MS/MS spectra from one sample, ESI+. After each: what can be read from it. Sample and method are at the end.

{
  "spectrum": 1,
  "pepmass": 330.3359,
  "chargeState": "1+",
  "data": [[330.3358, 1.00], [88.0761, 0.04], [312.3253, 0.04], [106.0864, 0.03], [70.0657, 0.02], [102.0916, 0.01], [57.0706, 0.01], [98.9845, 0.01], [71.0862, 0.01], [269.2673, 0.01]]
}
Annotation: Composition C20H44NO2+; not identified further. Estimated probability 1.00. It comes off at 8.5 min. Collision energy 30.
Peak assignments: 57.0706 C4H9+ | 71.0862 C5H11+ | 330.3358 C20H44NO2+ (precursor)

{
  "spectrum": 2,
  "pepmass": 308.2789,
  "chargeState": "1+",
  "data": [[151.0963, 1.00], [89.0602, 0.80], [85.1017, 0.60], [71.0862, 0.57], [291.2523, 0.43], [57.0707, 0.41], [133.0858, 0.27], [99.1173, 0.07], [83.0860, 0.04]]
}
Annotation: C16H38NO4+; most likely C16H34O4 as [M+NH4]+. No structure assigned. Estimated probability 0.97. It comes off at 8.4 min. Collision energy 30.
Candidates for C16H34O4 [M+NH4]+, with the chance of each: 0.49 2-[2-(2-decoxyethoxy)ethoxy]ethanol, CCCCCCCCCCOCCOCCOCCO | 0.14 2-[2-[2-(8-methylnonoxy)ethoxy]ethoxy]ethanol, CC(C)CCCCCCCOCCOCCOCCO | 0.06 2-[2-[2-(3-methylnonoxy)ethoxy]ethoxy]ethanol, CCCCCCC(C)CCOCCOCCOCCO | 0.04 2-[2-[2-(7-methylnonoxy)ethoxy]ethoxy]ethanol, CCC(C)CCCCCCOCCOCCOCCO | 0.27 something else
Peak assignments: 57.0707 C4H9+ | 71.0862 C5H11+ | 83.0860 C6H11+ | 85.1017 C6H13+ | 99.1173 C7H15+ | 151.0963 C6H15O4+ (loss of C10H23N)

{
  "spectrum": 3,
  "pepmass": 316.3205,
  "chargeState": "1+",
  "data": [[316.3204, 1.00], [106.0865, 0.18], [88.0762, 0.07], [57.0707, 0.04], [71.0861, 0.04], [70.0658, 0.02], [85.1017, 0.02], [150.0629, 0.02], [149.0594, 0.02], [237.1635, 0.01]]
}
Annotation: Composition C19H42NO2+; not identified further. Estimated probability 1.00. It comes off at 8.0 min. Collision energy 30.
Peak assignments: 57.0707 C4H9+ | 71.0861 C5H11+ | 85.1017 C6H13+ | 316.3204 C19H42NO2+ (precursor)

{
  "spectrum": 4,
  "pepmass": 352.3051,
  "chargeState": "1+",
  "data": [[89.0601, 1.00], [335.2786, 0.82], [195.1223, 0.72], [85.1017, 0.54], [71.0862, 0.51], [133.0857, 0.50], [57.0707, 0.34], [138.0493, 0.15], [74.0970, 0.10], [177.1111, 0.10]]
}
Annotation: C18H42NO5+; most likely C18H38O5 as [M+NH4]+. No structure assigned. Likely class: Organooxygen compounds. Estimated probability 0.95. It comes off at 8.3 min. Collision energy 30.
Candidates for C18H38O5 [M+NH4]+, with the chance of each: 0.37 2-[2-[2-(2-decoxyethoxy)ethoxy]ethoxy]ethanol, CCCCCCCCCCOCCOCCOCCOCCO | 0.05 2-[2-[2-[2-(8-methylnonoxy)ethoxy]ethoxy]ethoxy]ethanol, CC(C)CCCCCCCOCCOCCOCCOCCO | 0.58 something else
Peak assignments: 57.0707 C4H9+ | 71.0862 C5H11+ | 85.1017 C6H13+ | 195.1223 C8H19O5+ (loss of C10H23N)

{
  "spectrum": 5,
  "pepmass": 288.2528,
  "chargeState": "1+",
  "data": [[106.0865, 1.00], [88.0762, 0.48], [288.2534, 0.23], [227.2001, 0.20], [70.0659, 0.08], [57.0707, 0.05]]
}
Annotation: Neutral formula C16H33NO3 ([M+H]+); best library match Lauryl diethanolamide, SMILES CCCCCCCCCCCC(=O)N(CCO)CCO. The spectrum does not place double bonds or branches. It comes off at 8.2 min. Collision energy 30.
Peak assignments: 57.0707 C4H9+ | 70.0659 C4H8N+ | 88.0762 C4H10NO+ | 106.0865 C4H12NO2+ (loss of C12H22O) | 288.2534 C16H34NO3+ (precursor)

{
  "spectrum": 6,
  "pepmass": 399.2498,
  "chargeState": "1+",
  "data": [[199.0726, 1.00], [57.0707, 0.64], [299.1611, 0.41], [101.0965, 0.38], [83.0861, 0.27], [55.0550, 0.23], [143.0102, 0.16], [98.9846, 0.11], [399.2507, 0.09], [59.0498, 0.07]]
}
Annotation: [M+H]+ of C18H39O7P: Tri(butoxyethyl)phosphate, CCCCOCCOP(=O)(OCCOCCCC)OCCOCCCC. Estimated probability 0.97. It comes off at 8.5 min. Collision energy 30.
Candidates for C18H39O7P [M+H]+, with the chance of each: 0.97 Tri(butoxyethyl)phosphate, CCCCOCCOP(=O)(OCCOCCCC)OCCOCCCC | 0.03 something else
Peak assignments: 55.0550 C4H7+ | 57.0707 C4H9+ | 59.0498 C3H7O+ | 83.0861 C6H11+ | 98.9846 H4O4P+ | 101.0965 C6H13O+ | 143.0102 C2H8O5P+ | 199.0726 C6H16O5P+ | 399.2507 C18H40O7P+ (precursor)

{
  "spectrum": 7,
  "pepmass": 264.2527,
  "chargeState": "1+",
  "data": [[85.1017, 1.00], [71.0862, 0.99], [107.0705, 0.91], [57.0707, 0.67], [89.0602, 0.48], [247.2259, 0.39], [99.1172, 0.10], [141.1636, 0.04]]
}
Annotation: C14H34NO3+; most likely C14H30O3 as [M+NH4]+. No structure assigned. Estimated probability 0.95. It comes off at 8.4 min. Collision energy 30.
Candidates for C14H30O3 [M+NH4]+, with the chance of each: 0.24 2-(2-decoxyethoxy)ethanol, CCCCCCCCCCOCCOCCO | 0.08 2-[2-(8-methylnonoxy)ethoxy]ethanol, CC(C)CCCCCCCOCCOCCO | 0.04 2-[2-(7-methylnonoxy)ethoxy]ethanol, CCC(C)CCCCCCOCCOCCO | 0.64 something else
Peak assignments: 57.0707 C4H9+ | 71.0862 C5H11+ (loss of C9H23NO3) | 85.1017 C6H13+ (loss of C8H21NO3) | 99.1172 C7H15+ (loss of C7H19NO3) | 107.0705 C4H11O3+ (loss of C10H23N) | 141.1636 C10H21+ (loss of C4H13NO3)

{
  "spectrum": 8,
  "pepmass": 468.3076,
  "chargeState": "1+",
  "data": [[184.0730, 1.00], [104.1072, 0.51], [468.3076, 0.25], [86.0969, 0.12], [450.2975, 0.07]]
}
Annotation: Fragments are those of a lysophosphatidylcholine. Mass fits LPC 14:0, C22H46NO7P, as [M+H]+. The spectrum gives chain length, not branching or attachment site. It comes off at 8.5 min. Collision energy 30.
Peak assignments: 86.0969 C5H12N+ | 104.1072 C5H14NO+ | 184.0730 C5H15NO4P+ | 468.3076 C22H47NO7P+ (precursor)

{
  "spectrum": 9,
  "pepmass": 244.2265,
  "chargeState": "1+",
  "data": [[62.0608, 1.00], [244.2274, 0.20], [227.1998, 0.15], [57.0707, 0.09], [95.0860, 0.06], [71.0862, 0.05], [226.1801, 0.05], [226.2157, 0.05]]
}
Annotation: N-lauroylethanolamine, CCCCCCCCCCCC(=O)NCCO or a close isomer (C14H29NO2, [M+H]+). Estimated probability 0.93. It comes off at 8.4 min. Collision energy 30.
Candidates for C14H29NO2 [M+H]+, with the chance of each: 0.93 N-lauroylethanolamine, CCCCCCCCCCCC(=O)NCCO | 0.07 something else
Peak assignments: 57.0707 C4H9+ (loss of C10H21NO2) | 62.0608 C2H8NO+ (loss of C12H22O) | 71.0862 C5H11+ (loss of C9H19NO2) | 95.0860 C7H11+ (loss of C7H19NO2) | 244.2274 C14H30NO2+ (precursor)

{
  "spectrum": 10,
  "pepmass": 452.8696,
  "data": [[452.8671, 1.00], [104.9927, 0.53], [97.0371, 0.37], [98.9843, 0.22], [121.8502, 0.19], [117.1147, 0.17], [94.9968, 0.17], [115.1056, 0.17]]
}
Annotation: Unassigned. It comes off at 7.8 min. Collision energy 30.

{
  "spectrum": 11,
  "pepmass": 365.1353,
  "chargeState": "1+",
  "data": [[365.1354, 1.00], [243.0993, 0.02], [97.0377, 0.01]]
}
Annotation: Composition C20H22NaO5+; not identified further. Another ion of the same compound would help confirm this. Estimated probability 0.97. It comes off at 8.1 min. Collision energy 30.
Peak assignments: 243.0993 C13H16NaO3+ (loss of C7H6O2) | 365.1354 C20H22NaO5+ (precursor)

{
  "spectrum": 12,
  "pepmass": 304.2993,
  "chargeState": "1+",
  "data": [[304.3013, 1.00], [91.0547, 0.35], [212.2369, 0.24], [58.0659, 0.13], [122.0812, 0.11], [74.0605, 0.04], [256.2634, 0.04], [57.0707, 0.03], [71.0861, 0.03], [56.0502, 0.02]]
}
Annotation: Benzododecinium, CCCCCCCCCCCC[N+](C)(C)Cc1ccccc1 or a close isomer (C21H38N, [M]+). Estimated probability 0.92. It comes off at 7.6 min. Collision energy 30.
Candidates for C21H38N [M]+, with the chance of each: 0.92 Benzododecinium, CCCCCCCCCCCC[N+](C)(C)Cc1ccccc1 | 0.08 something else
Peak assignments: 56.0502 C3H6N+ | 57.0707 C4H9+ | 58.0659 C3H8N+ | 71.0861 C5H11+ | 91.0547 C7H7+ | 212.2369 C14H30N+ (loss of C7H8) | 304.3013 C21H38N+ (precursor)

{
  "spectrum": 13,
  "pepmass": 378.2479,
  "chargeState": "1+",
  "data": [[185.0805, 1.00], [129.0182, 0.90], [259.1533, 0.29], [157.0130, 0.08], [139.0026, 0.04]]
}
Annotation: Tributyl citrate, C18H32O7, [M+NH4]+, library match (level 2). SMILES CCCCOC(=O)CC(O)(CC(=O)OCCCC)C(=O)OCCCC. It comes off at 8.4 min. Collision energy 30.
Peak assignments: 129.0182 C5H5O4+ | 157.0130 C6H5O5+ | 185.0805 C9H13O4+ (loss of C9H23NO3)

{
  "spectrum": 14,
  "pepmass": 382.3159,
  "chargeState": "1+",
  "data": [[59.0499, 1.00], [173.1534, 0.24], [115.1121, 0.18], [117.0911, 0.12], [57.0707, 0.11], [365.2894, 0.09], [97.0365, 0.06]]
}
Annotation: C19H44NO6+; most likely C19H40O6 as [M+NH4]+. No structure assigned. Estimated probability 0.98. It comes off at 7.6 min. Collision energy 30.
Candidates for C19H40O6 [M+NH4]+, with the chance of each: 0.21 5,8,11,14-tetramethyl-4,7,10,13,16-pentaoxaicosan-2-ol, CCCCOCC(C)OCC(C)OCC(C)OCC(C)OCC(C)O | 0.10 CCCCOC(C)COC(C)COC(C)COC(C)COC(C)CO | 0.06 CC(C)COC(C)COC(C)COC(C)COC(C)COC(C)CO | 0.63 something else
Peak assignments: 57.0707 C4H9+ | 59.0499 C3H7O+ | 115.1121 C7H15O+ | 117.0911 C6H13O2+ | 173.1534 C10H21O2+

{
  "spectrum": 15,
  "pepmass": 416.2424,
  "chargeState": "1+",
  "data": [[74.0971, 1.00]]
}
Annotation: Level 4: C24H34NO5+. It comes off at 8.2 min. Collision energy 30.
Peak assignments: 74.0971 C4H12N+

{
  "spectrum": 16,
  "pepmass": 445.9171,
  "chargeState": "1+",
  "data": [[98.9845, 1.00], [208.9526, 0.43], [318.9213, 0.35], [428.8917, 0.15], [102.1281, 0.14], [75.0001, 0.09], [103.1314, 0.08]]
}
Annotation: Composition C9H19Cl6NO4P+; not identified further. Another ion of the same compound would help confirm this. Estimated probability 0.97. It comes off at 8.0 min. Collision energy 30.
Peak assignments: 428.8917 C9H16Cl6O4P+ (loss of NH3)

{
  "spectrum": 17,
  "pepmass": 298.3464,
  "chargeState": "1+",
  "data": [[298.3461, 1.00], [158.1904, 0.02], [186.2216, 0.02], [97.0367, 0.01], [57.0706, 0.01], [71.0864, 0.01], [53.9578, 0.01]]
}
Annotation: Composition C20H44N+; not identified further. Estimated probability 1.00. It comes off at 7.8 min. Collision energy 30.
Peak assignments: 57.0706 C4H9+ | 71.0864 C5H11+ | 158.1904 C10H24N+ (loss of C10H20) | 186.2216 C12H28N+ (loss of C8H16) | 298.3461 C20H44N+ (precursor)

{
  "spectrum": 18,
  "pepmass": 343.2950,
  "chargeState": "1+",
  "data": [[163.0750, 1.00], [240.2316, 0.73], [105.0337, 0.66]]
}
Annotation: Composition C19H39N2O3+; not identified further. Estimated probability 0.99. It comes off at 7.8 min. Collision energy 30.
Peak assignments: 105.0337 C7H5O+ | 163.0750 C10H11O2+ (loss of C9H28N2O)

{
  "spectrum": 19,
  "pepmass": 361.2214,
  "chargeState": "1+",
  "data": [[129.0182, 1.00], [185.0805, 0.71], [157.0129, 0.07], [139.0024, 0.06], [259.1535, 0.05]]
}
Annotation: Tributyl citrate, C18H32O7, [M+H]+, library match (level 2). SMILES CCCCOC(=O)CC(O)(CC(=O)OCCCC)C(=O)OCCCC. It comes off at 8.4 min. Collision energy 30.
Peak assignments: 129.0182 C5H5O4+ | 157.0129 C6H5O5+ | 185.0805 C9H13O4+ (loss of C9H20O3)

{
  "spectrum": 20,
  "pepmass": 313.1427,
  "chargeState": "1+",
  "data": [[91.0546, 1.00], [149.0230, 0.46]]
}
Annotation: Benzyl butyl phthalate, CCCCOC(=O)c1ccccc1C(=O)OCc1ccccc1 or a close isomer (C19H20O4, [M+H]+). Estimated probability 0.94. It comes off at 8.5 min. Collision energy 30.
Candidates for C19H20O4 [M+H]+, with the chance of each: 0.94 Benzyl butyl phthalate, CCCCOC(=O)c1ccccc1C(=O)OCc1ccccc1 | 0.06 something else
Peak assignments: 91.0546 C7H7+ | 149.0230 C8H5O3+ (loss of C11H16O)

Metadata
Species: Mus musculus
Acquired on: Thermo Q Exactive Plus Orbitrap
Sample metadata: time: 48 hours after transfection; material: Neuro2A cells; strain: N2A Piezo1 knockout cell line; method: positive ionization, reversed phase lipidomics; chromatography: Reversed phase; Agilent InfinityLab Poroshell 120 EC-C18 (100 x 3mm,2.7um)
Project: Analysis of lipid profiles of N2A-Pz1-KO cells expressing tdTOMATO-vector (mock), TMEM120A, or TMEM120B
